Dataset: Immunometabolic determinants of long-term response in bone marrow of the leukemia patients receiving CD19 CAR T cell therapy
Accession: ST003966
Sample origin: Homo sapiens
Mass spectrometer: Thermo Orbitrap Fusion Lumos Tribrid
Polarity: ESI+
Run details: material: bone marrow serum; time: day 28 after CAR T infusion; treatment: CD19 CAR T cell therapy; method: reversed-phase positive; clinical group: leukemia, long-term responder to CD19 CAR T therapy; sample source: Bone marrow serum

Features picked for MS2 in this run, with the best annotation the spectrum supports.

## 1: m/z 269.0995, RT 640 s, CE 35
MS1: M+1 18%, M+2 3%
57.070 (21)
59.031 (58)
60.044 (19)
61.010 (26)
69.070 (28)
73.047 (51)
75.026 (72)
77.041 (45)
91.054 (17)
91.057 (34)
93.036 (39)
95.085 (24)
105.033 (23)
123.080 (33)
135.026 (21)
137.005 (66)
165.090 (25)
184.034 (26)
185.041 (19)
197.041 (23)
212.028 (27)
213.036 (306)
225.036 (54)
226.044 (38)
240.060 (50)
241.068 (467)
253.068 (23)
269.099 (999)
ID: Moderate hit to 2,4-Diethyl-thioxanthen-9-one, CCc1cc(CC)c2sc3ccccc3c(=O)c2c1; C17H16OS as [M+H]+. The formula is firmer than the structure.
Peak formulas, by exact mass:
  269.099 C17H17OS+ (precursor)
  253.068 C16H13OS+
  241.068 C15H13OS+
  240.060 C15H12OS+•
  225.036 C14H9OS+
  213.036 C13H9OS+
  197.041 C13H9S+
  185.041 C12H9S+
  137.005 C7H5OS+
  135.026 C8H7S+
  105.033 C7H5O+

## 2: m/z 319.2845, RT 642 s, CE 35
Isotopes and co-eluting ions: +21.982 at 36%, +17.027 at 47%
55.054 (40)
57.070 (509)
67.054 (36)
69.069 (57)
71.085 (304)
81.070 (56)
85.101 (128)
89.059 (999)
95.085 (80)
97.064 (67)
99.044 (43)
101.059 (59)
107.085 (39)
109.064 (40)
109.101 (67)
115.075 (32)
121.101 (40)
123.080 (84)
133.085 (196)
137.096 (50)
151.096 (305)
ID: [M+H]+ of C18H38O4. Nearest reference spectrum Triethylene Glycol Monododecyl Ether, CCCCCCCCCCCCOCCOCCOCCO; the fit is partial, so an isomer is as likely. Branching and double-bond position are not determined by this spectrum.
Peak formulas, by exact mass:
  151.096 C6H15O4+
  85.101 C6H13+
  71.085 C5H11+
  57.070 C4H9+

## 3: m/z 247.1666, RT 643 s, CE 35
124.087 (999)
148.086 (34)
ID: The ion is C12H19N6+.
Peak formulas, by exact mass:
  124.087 C6H10N3+
